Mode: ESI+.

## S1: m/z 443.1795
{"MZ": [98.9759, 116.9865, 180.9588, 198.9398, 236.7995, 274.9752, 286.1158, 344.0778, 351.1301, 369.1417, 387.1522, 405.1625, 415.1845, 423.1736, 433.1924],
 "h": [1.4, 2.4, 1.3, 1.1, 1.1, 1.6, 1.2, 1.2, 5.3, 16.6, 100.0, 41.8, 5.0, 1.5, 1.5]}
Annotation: No annotation. It comes off at 1237 s.

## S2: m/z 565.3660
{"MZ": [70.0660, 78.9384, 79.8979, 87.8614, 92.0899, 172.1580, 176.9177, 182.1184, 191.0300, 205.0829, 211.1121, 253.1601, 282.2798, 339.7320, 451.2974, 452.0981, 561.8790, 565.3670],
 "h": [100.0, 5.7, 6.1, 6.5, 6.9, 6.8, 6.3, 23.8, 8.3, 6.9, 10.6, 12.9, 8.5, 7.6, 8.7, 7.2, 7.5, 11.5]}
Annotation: Not annotated. It comes off at 1256 s.

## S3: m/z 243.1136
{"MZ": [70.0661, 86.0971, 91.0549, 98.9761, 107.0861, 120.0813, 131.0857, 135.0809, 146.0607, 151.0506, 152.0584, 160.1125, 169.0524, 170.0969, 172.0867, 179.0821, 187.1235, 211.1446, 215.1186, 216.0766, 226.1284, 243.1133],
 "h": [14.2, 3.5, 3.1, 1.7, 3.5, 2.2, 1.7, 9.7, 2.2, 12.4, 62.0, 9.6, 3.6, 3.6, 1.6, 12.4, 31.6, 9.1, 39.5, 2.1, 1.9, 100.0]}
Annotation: Composition C14H15N2O2+; not identified further. It comes off at 1277 s.
Assigned peaks: m/z 70.0661 C4H8N+; m/z 91.0549 C7H7+; m/z 107.0861 C8H11+; m/z 135.0809 C9H11O+; m/z 151.0506 C7H7N2O2+ (loss of C7H8); m/z 152.0584 C7H8N2O2+•; m/z 160.1125 C11H14N+ (loss of C3HNO2); m/z 170.0969 C12H12N+ (loss of C2H3NO2); m/z 179.0821 C9H11N2O2+ (loss of C5H4); m/z 187.1235 C12H15N2+ (loss of C2O2); m/z 215.1186 C13H15N2O+ (loss of CO); m/z 243.1133 precursor
Chance of each structure for C14H14N2O2 [M+H]+: cyclo(6,7-en-Pro-Phe), O=C1NC(Cc2ccccc2)C(=O)N2CCC=C12, p=32%; not listed, p=68%

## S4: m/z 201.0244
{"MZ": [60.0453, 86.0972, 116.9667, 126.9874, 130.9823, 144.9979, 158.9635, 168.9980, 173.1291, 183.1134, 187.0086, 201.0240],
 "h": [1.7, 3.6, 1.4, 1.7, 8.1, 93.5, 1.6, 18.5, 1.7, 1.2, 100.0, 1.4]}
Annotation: No annotation. It comes off at 1292 s.

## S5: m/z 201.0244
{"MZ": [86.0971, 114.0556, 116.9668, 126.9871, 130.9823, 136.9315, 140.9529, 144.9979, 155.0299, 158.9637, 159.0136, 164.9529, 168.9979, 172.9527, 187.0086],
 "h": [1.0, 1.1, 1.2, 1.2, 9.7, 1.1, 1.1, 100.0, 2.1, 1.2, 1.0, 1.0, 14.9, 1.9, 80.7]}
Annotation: Unknown. It comes off at 1271 s.

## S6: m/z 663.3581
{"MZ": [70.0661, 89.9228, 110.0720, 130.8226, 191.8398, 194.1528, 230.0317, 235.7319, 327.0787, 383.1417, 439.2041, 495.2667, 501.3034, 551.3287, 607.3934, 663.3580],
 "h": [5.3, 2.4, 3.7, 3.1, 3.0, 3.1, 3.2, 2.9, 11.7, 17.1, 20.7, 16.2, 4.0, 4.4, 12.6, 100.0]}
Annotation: Unassigned. It comes off at 1250 s.

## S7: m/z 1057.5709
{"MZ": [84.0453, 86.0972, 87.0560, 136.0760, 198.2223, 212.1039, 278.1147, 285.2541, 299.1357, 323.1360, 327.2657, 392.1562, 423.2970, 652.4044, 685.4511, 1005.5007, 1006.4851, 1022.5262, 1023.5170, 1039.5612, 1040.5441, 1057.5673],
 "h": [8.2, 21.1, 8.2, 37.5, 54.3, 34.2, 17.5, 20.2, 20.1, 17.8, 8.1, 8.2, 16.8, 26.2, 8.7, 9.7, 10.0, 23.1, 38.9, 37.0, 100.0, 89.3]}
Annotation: Ion C49H77N12O14+, likely [M+H]+ of C49H76N12O14; structure open. Likely class: Carboxylic acids and derivatives. It comes off at 1250 s.
Assigned peaks: m/z 84.0453 C4H6NO+; m/z 86.0972 C5H12N+; m/z 87.0560 C3H7N2O+; m/z 136.0760 C8H10NO+; m/z 198.2223 C13H28N+; m/z 212.1039 C9H14N3O3+; m/z 278.1147 C13H16N3O4+; m/z 285.2541 C16H33N2O2+; m/z 327.2657 C18H35N2O3+; m/z 392.1562 C16H26NO10+; m/z 1039.5612 C49H75N12O13+ (loss of H2O); m/z 1040.5441 C49H74N11O14+ (loss of NH3); m/z 1057.5673 precursor
Chance of each structure for C49H76N12O14 [M+H]+: Iturin A-4, CC(C)CCCCCCCCCC1CC(O)=NC(CC(N)=O)C(O)=NC(Cc2ccc(O)cc2)C(O)=NC(CC(N)=O)C(O)=NC(CCC(N)=O)C(=O)N2CCCC2C(O)=NC(CC(N)=O)C(O)=NC(CO)C(O)=N1, p=17%; C-15 iturin A, CCC(C)CCCCCCCCC1CC(=O)NC(CC(N)=O)C(=O)NC(Cc2ccc(O)cc2)C(=O)NC(CC(N)=O)C(=O)NC(CCC(N)=O)C(=O)N2CCCC2C(=O)NC(CC(N)=O)C(=O)NC(CO)C(=O)N1, p=4%; not listed, p=79%

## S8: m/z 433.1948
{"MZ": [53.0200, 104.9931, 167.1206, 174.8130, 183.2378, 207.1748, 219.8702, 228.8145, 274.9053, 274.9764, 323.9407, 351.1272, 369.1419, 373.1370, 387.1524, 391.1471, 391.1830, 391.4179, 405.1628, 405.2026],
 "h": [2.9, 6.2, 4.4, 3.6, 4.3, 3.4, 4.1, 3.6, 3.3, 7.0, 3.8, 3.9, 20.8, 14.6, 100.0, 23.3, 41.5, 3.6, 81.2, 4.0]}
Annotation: Not annotated. It comes off at 1238 s.

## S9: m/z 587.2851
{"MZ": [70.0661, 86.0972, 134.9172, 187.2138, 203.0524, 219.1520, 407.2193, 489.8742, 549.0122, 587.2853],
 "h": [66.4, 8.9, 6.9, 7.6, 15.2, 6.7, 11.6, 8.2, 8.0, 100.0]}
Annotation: No confident match or formula. It comes off at 1256 s.

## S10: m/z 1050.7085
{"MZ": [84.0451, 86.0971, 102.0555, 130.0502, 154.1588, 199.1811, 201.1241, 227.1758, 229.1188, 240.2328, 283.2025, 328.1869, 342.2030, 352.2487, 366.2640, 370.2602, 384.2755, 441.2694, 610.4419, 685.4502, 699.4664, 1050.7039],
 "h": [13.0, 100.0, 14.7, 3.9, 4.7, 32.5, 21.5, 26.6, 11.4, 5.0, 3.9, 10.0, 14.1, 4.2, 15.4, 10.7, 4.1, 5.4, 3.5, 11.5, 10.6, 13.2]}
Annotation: Ion C54H96N7O13+, likely [M+H]+ of C54H95N7O13; structure open. It comes off at 1244 s.
Assigned peaks: m/z 84.0451 C4H6NO+; m/z 86.0971 C5H12N+; m/z 102.0555 C4H8NO2+; m/z 154.1588 C10H20N+; m/z 199.1811 C11H23N2O+; m/z 201.1241 C9H17N2O3+; m/z 227.1758 C12H23N2O2+; m/z 229.1188 C10H17N2O4+; m/z 240.2328 C15H30NO+; m/z 328.1869 C13H24N6O4+•; m/z 342.2030 C16H28N3O5+; m/z 366.2640 C19H34N4O3+•; m/z 370.2602 C20H36NO5+; m/z 384.2755 C21H38NO5+; m/z 441.2694 C16H37N6O8+; m/z 1050.7039 precursor
Chance of each structure for C54H95N7O13 [M+H]+: CC(C)CCCCCCCCCC1CC(=O)NC(CCC(=O)O)C(=O)NC(CC(C)C)C(=O)NC(CC(C)C)C(=O)NC(CC(C)C)C(=O)NC(CC(=O)O)C(=O)NC(CC(C)C)C(=O)NC(CC(C)C)C(=O)O1 (in silico), p=19%; [Ile4,7]Surfactin, CCCCCCCCCCCCC1CC(=O)NC(CCC(=O)O)C(=O)NC(CC(C)C)C(=O)NC(CC(C)C)C(=O)NC(C(C)CC)C(=O)NC(CC(=O)O)C(=O)NC(CC(C)C)C(=O)NC(C(C)CC)C(=O)O1, p=3%; not listed, p=78%

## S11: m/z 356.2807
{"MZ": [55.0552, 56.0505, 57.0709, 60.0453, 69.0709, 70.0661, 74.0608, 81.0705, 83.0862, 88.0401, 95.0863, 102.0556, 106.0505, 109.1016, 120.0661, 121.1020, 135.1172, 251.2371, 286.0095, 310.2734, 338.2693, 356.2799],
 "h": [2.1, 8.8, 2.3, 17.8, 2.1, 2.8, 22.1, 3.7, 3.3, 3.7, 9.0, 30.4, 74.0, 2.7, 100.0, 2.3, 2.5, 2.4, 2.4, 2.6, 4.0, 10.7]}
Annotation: Ion C20H38NO4+, likely [M+H]+ of C20H37NO4; structure open. Likely class: Carboxylic acids and derivatives. It comes off at 1297 s.
Assigned peaks: m/z 56.0505 C3H6N+; m/z 60.0453 C2H6NO+; m/z 74.0608 C3H8NO+; m/z 95.0863 C7H11+; m/z 102.0556 C4H8NO2+; m/z 106.0505 C3H8NO3+; m/z 120.0661 C4H10NO3+; m/z 356.2799 precursor

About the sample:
Organism: Bacillus amyloliquefaciens
Acquired on: Q Exactive
Preparation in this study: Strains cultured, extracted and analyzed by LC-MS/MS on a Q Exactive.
Strain: GZYCT-4
Title: Tiny Earth JGI strains Batch 1
MassIVE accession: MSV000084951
